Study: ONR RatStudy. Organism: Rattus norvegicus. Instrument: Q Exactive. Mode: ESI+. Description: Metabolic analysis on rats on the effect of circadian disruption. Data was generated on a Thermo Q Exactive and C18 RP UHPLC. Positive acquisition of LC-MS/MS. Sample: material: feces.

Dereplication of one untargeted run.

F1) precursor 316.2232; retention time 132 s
81.070 61 C6H9+
84.081 49 C5H10N+
86.097 880 C5H12N+
87.100 52
123.044 95 C7H7O2+
132.102 69 C6H14NO2+
149.060 196 C9H9O2+
157.134 999 C8H17N2O+
158.138 80
185.129 291 C9H17N2O2+
279.102 87
279.210 47
297.111 92
297.220 56
Likely formula C15H29N3O4 ([M+H]+, ion C15H30N3O4+). Confidence 0.94.
Possible structures for C15H29N3O4 [M+H]+ (probability): Ala-Ile-Ile, CCC(C)C(NC(=O)C(NC(=O)C(C)N)C(C)CC)C(=O)O 8% | Ala-Ile-Leu, CCC(C)C(NC(=O)C(C)N)C(=O)NC(CC(C)C)C(=O)O 6% | Ala-Leu-Ile, CCC(C)C(NC(=O)C(CC(C)C)NC(=O)C(C)N)C(=O)O 5% | Ala-Leu-Leu, CC(C)CC(NC(=O)C(CC(C)C)NC(=O)C(C)N)C(=O)O 3% | other 78%

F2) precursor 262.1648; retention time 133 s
62.060 364 C2H8NO+
109.101 236 C8H13+
119.085 154 C9H11+
133.065 127 C9H9O+
137.096 93 C9H13O+
149.060 115 C9H9O2+
155.107 307 C9H15O2+
163.112 95 C11H15O+ loss of CH9NO4
173.117 500 C9H17O3+ loss of C3H7NO2
183.102 162 C10H15O3+ loss of C2H9NO2
208.133 154 C12H18NO2+ loss of 3 H2O
226.144 310 C12H20NO3+ loss of 2 H2O
244.154 999 C12H22NO4+ loss of H2O
245.157 155
Likely formula C12H23NO5 ([M+H]+, ion C12H24NO5+). Confidence 0.98.

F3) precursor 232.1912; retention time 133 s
55.055 120 C4H7+
72.081 459 C4H10N+
84.081 154 C5H10N+
101.060 128 C5H9O2+
107.085 114 C8H11+
112.076 294 C6H10NO+
114.128 110 C7H16N+
121.101 237
130.086 101 C6H12NO2+
149.096 163
167.107 178
196.170 127 C12H22NO+ loss of 2 H2O
214.180 293 C12H24NO2+ loss of H2O
232.191 999 C12H26NO3+ (precursor)
Likely formula C12H25NO3 ([M+H]+, ion C12H26NO3+). Confidence 0.91.

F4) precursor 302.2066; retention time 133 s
69.070 65 C5H9+
70.066 76 C4H8N+
75.056 102 C2H7N2O+
84.081 53 C5H10N+
86.097 810 C5H12N+
132.102 150 C6H14NO2+
143.118 999 C7H15N2O+
144.121 80
164.070 74 C9H10NO2+
165.018 81 C8H5O4+
171.113 239 C8H15N2O2+
180.102 90
183.029 90
285.187 52
Likely formula C14H27N3O4 ([M+H]+, ion C14H28N3O4+). Confidence 0.95.
Possible structures for C14H27N3O4 [M+H]+ (probability): Gly-Ile-Ile, CCC(C)C(NC(=O)C(NC(=O)CN)C(C)CC)C(=O)O 7% | Gly-Leu-Ile, CCC(C)C(NC(=O)C(CC(C)C)NC(=O)CN)C(=O)O 4% | Gly-Ile-Leu, CCC(C)C(NC(=O)CN)C(=O)NC(CC(C)C)C(=O)O 3% | other 86%

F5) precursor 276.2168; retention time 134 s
81.070 144 C6H9+
86.097 69 C5H12N+
95.085 53 C7H11+
100.076 70 C5H10NO+
101.060 125 C5H9O2+
118.086 85 C5H12NO2+
141.128 77 C9H17O+
174.112 137 C8H16NO3+
180.102 51
198.149 92 C11H20NO2+ loss of C3H10O2
240.160 52
258.206 493 C14H28NO3+ loss of H2O
259.209 84
276.216 999 C14H30NO4+ (precursor)
Likely formula C14H29NO4 ([M+H]+, ion C14H30NO4+). Confidence 0.91.

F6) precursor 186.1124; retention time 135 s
55.055 45 C4H7+
81.070 42 C6H9+
83.086 113 C6H11+
84.960 77
126.091 999 C7H12NO+ loss of C2H4O2
127.095 86
186.113 409 C9H16NO3+ (precursor)
Likely formula C9H15NO3 ([M+H]+, ion C9H16NO3+). Confidence 0.92.

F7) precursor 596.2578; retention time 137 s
70.066 116 C4H8N+
86.097 132 C5H12N+
120.081 74 C8H10N+
126.022 999 C2H8NO3S+
145.101 95 C11H13+
159.117 170 C12H15+
161.133 133 C12H17+
208.064 126 C7H14NO4S+
231.055 84 C6H15O7S+
317.227 70 C24H29+
335.237 107 C24H31O+
417.210 71
460.253 153
560.234 72 C26H42NO8S2+ loss of 2 H2O
Likely formula C26H45NO10S2 ([M+H]+, ion C26H46NO10S2+). Confidence 0.93.

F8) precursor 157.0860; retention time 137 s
55.018 46 C3H3O+
55.055 481 C4H7+
69.070 282 C5H9+ loss of C3H4O3
83.086 999 C6H11+ loss of C2H2O3
84.089 65
97.007 43
98.096 84
106.992 74
111.081 91 C7H11O+ loss of CH2O2
115.964 45
125.003 152
126.091 55
The ion is C8H13O3+. Confidence 1.00.

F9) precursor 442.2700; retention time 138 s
70.065 41 C4H8N+
72.081 486 C4H10N+
86.097 41 C5H12N+
107.049 124 C7H7O+
149.060 48 C9H9O2+
205.134 192 C12H17N2O+
206.118 999 C12H16NO2+
207.121 122
220.134 65 C13H18NO2+
276.206 81 C16H26N3O+
277.189 77 C16H25N2O2+
294.217 66 C16H28N3O2+
425.242 56 C25H33N2O4+ loss of NH3
442.270 564 C25H36N3O4+ (precursor)
Likely formula C25H35N3O4 ([M+H]+, ion C25H36N3O4+). Confidence 0.97.
Possible structures for C25H35N3O4 [M+H]+ (probability): NCCCCN(CCCNC(=O)CCc1ccc(O)cc1)C(=O)CCc1ccc(O)cc1 (in silico) 17% | O=C(CCc1ccc(O)cc1)NCCCCNCCCNC(=O)CCc1ccc(O)cc1 (in silico) 3% | other 80%

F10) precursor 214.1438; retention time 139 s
55.055 135 C4H7+
83.086 342 C6H11+
107.086 76 C8H11+
109.101 210 C8H13+
126.091 999 C7H12NO+ loss of C4H8O2
127.095 72
133.101 228 C10H13+ loss of CH7NO3
151.112 433 C10H15O+ loss of CH5NO2
156.081 62
169.122 110 C10H17O2+ loss of CH3NO
187.123 70
196.133 159 C11H18NO2+ loss of H2O
196.169 55
214.144 135 C11H20NO3+ (precursor)
The ion is C11H20NO3+. Confidence 0.96.

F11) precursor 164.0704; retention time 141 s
80.945 51
91.054 50 C7H7+ loss of C2H3NO2
93.070 47 C7H9+ loss of C2HNO2
100.024 57
105.034 90 C7H5O+ loss of C2H5NO
116.966 87
117.069 46
119.086 67
136.076 999 C8H10NO+ loss of CO
137.079 90
139.982 246
141.979 62
164.071 350 C9H10NO2+ (precursor)
The ion is C9H10NO2+. Confidence 1.00.
Possible structures for C9H11NO3 [M+H-H2O]+ (probability): Tyrosine, NC(Cc1ccc(O)cc1)C(=O)O 15% | other 85%

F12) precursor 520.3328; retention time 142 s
87.044 88 C4H7O2+
89.060 999 C4H9O2+
133.086 624 C6H13O3+
177.112 146 C8H17O4+
503.306 51 C22H47O12+ loss of NH3
Neutral formula C22H46O12 ([M+NH4]+); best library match undecaethylene glycol, SMILES OCCOCCOCCOCCOCCOCCOCCOCCOCCOCCOCCO.

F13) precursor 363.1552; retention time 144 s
136.076 47 C8H10NO+
152.071 410 C8H10NO2+
166.086 458 C9H12NO2+
167.090 46
168.066 40 C8H10NO3+
194.081 999 C10H12NO3+
195.085 109
275.139 95 C15H19N2O3+ loss of C3H4O3
303.134 94 C16H19N2O4+ loss of C2H4O2
317.150 66 C17H21N2O4+ loss of CH2O2
327.195 41
345.145 101 C18H21N2O5+ loss of H2O
363.155 114 C18H23N2O6+ (precursor)
Likely formula C18H22N2O6 ([M+H]+, ion C18H23N2O6+). Confidence 0.95.

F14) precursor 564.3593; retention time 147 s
87.044 106 C4H7O2+
89.060 999 C4H9O2+
133.086 590 C6H13O3+
177.112 158 C8H17O4+
[M+NH4]+ of dodecaethylene glycol (C24H50O13); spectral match. OCCOCCOCCOCCOCCOCCOCCOCCOCCOCCOCCOCCO

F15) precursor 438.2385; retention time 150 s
72.081 306 C4H10N+
147.044 940 C9H7O2+ coumaroyl acylium
148.047 79
180.102 55
203.118 96 C12H15N2O+
204.102 999 C12H14NO2+
205.106 129
218.118 62
221.129 124 C12H17N2O2+
274.191 110 C16H24N3O+
275.174 209 C16H23N2O2+
292.202 657 C16H26N3O2+
293.205 135
438.239 465 C25H32N3O4+ (precursor)
Dicoumaroyl Spermidine, C25H31N3O4, [M+H]+, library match (level 2). SMILES Oc1ccc(C=CC(=O)NCCCNCCCCNC(=O)C=Cc2ccc(O)cc2)cc1 No standard was run, so an isomer is possible.

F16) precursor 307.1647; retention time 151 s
89.060 40
126.091 61 C7H12NO+
136.076 106 C8H10NO+
138.091 331 C8H12NO+
152.071 185 C8H10NO2+
164.071 999 C9H10NO2+
165.074 104
170.081 63 C8H12NO3+
180.102 135 C10H14NO2+
181.105 160
182.081 283 C9H12NO3+
307.161 46
The ion is C16H23N2O4+. Confidence 0.99.

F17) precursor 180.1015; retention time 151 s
56.965 110
79.054 86 C6H7+
93.070 97 C7H9+ loss of C3H5NO2
107.086 110 C8H11+ loss of C2H3NO2
117.070 232 C9H9+ loss of CH5NO2
120.081 78 C8H10N+ loss of C2H4O2
121.028 66 C7H5O2+ loss of C3H9N
121.101 85
125.023 250
135.080 999 C9H11O+ loss of CH3NO
137.096 55 C9H13O+ loss of HNCO
138.091 101 C8H12NO+ loss of C2H2O
163.075 63 C10H11O2+ loss of NH3
180.102 874 C10H14NO2+ (precursor)
The ion is C10H14NO2+. May be an in-source fragment. Confidence 0.99.

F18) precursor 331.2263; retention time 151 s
123.044 156 C7H7O2+
149.060 999 C9H9O2+
150.063 99
157.101 99 C12H13+
161.096 266 C11H13O+
165.018 173
183.029 142
277.195 107 C21H25+ loss of 3 H2O
285.075 266
295.096 93
295.205 175 C21H27O+ loss of 2 H2O
313.107 122
313.215 233 C21H29O2+ loss of H2O
331.227 206 C21H31O3+ (precursor)
The ion is C21H31O3+. Confidence 0.95.

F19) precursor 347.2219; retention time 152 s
85.065 266 C5H9O+
93.070 155 C7H9+
95.085 178 C7H11+
121.065 194 C8H9O+
130.065 174
145.101 187 C11H13+
149.060 398 C9H9O2+
163.112 176 C11H15O+
204.066 310
269.190 169 C19H25O+ loss of C2H6O3
304.116 196
311.199 337 C21H27O2+ loss of 2 H2O
329.211 386 C21H29O3+ loss of H2O
347.223 999 C21H31O4+ (precursor)
Precursor ion composition C21H31O4+; no structure assigned.

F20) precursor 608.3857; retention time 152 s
87.044 130 C4H7O2+
89.060 999 C4H9O2+
133.086 563 C6H13O3+
177.112 153 C8H17O4+
Level 3: C26H54O14 | [M+NH4]+ | HO-PEG13-OH or isomer | OCCOCCOCCOCCOCCOCCOCCOCCOCCOCCOCCOCCOCCO

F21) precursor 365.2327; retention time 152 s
81.070 263 C6H9+
95.086 235 C7H11+
131.086 200 C10H11+
133.101 209 C10H13+
145.101 181 C11H13+
157.101 192 C12H13+
159.117 206 C12H15+
251.180 181 C19H23+
253.195 184 C19H25+
311.200 999 C21H27O2+ loss of 3 H2O
312.203 286
329.211 713 C21H29O3+ loss of 2 H2O
347.222 450 C21H31O4+ loss of H2O
365.233 597 C21H33O5+ (precursor)
The ion is C21H33O5+. Confidence 1.00.

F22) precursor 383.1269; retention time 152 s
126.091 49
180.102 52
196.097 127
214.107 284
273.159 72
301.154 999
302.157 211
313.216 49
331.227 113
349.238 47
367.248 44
Unassigned.

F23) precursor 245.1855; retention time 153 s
62.060 159 C2H8NO+
69.070 59 C5H9+
86.097 999 C5H12N+
87.100 50
121.101 48
210.149 368 C12H20NO2+ loss of H2O + NH3
228.160 770 C12H22NO3+ loss of NH3
245.186 45 C12H25N2O3+ (precursor)
Likely formula C12H24N2O3 ([M+H]+, ion C12H25N2O3+). Confidence 0.87.
Possible structures for C12H24N2O3 [M+H]+ (probability): N'-(2-hydroxyethyl)decanediamide, NC(=O)CCCCCCCCC(=O)NCCO 20% | NCCCCCNC(=O)CCCCCC(=O)O (in silico) 6% | 10-(2-aminoethylamino)-10-oxodecanoic acid, NCCNC(=O)CCCCCCCCC(=O)O 5% | other 69%

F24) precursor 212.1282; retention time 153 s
55.055 72 C4H7+
81.070 49 C6H9+
83.086 78 C6H11+
97.101 74 C7H13+
98.060 52 C5H8NO+
124.112 113 C8H14N+ loss of C3H4O3
126.091 107 C7H12NO+ loss of C4H6O2
138.128 153 C9H16N+ loss of C2H2O3
152.107 111 C9H14NO+ loss of C2H4O2
166.123 177 C10H16NO+ loss of CH2O2
194.118 999 C11H16NO2+ loss of H2O
195.121 137
212.128 62 C11H18NO3+ (precursor)
Likely formula C11H17NO3 ([M+H]+, ion C11H18NO3+). Confidence 0.84.

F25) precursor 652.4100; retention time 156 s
87.044 140 C4H7O2+
89.060 999 C4H9O2+
133.086 574 C6H13O3+
177.112 143 C8H17O4+
329.147 94
[M+NH4]+ of C28H58O15. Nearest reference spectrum HO-PEG14-OH, C(COCCO)OCCOCCOCCOCCOCCOCCOCCOCCOCCOCCOCCOCCO; the fit is partial, so an isomer is as likely.

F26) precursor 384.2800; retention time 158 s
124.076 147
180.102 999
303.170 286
No annotation.

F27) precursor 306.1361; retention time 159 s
87.026 173 C4H7S+
95.086 282 C7H11+
146.027 436 C5H8NO2S+
164.071 234 C9H10NO2+
166.086 116 C9H12NO2+
172.043 216 C7H10NO2S+
180.102 521 C10H14NO2+
181.105 136
201.094 782 C10H17O2S+
228.105 401 C11H18NO2S+ loss of C2H6O3
242.121 318 C12H20NO2S+ loss of CH2O2 + H2O
260.131 124 C12H22NO3S+ loss of CH2O2
288.126 668 C13H22NO4S+ loss of H2O
306.136 999 C13H24NO5S+ (precursor)
Likely formula C13H23NO5S ([M+H]+, ion C13H24NO5S+). Likely class: Carboxylic acids and derivatives. Confidence 0.96.

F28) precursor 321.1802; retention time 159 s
55.055 71 C4H7+
83.086 163 C6H11+
108.081 59 C7H10N+
126.091 296 C7H12NO+
178.086 201 C10H12NO2+
180.102 78 C10H14NO2+
196.097 999 C10H14NO3+
197.100 122
303.169 51 C17H23N2O3+ loss of H2O
321.181 669 C17H25N2O4+ (precursor)
Tentative composition C17H25N2O4+. Confidence 0.81.

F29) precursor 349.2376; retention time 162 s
81.070 324 C6H9+
95.086 373 C7H11+
107.086 312 C8H11+
109.101 296 C8H13+
133.101 305 C10H13+
145.101 358 C11H13+
147.117 320 C11H15+
243.174 393 C17H23O+
289.180 999 C18H25O3+ loss of C3H8O
295.205 516 C21H27O+ loss of 3 H2O
313.216 649 C21H29O2+ loss of 2 H2O
331.191 370
331.227 651 C21H31O3+ loss of H2O
349.238 685 C21H33O4+ (precursor)
Likely formula C21H32O4 ([M+H]+, ion C21H33O4+). Likely class: Steroids and steroid derivatives. Confidence 0.85.
Possible structures for C21H32O4 [M+H]+ (probability): Alfadolone, CC12CC(=O)C3C(CCC4CC(O)CCC43C)C1CCC2C(=O)CO 30% | CC(=O)C1(O)CCC2C3CCC4CC(O)CCC4(C)C3C(=O)CC21C 27% | CC(O)C1CCC2C3=CC(=O)C4CC(O)C(O)CC4(C)C3CCC21C 10% | CC(=O)C1CCC2C3CCC4CC(O)C(O)CC4(C)C3C(=O)CC12C 7% | CC(=O)C1CCC2C3CC=C4CC(O)(O)CCC4(C)C3C(O)CC12C 4% | other 22%

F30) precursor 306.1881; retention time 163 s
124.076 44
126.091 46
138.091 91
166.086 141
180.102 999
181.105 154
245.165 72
No annotation.
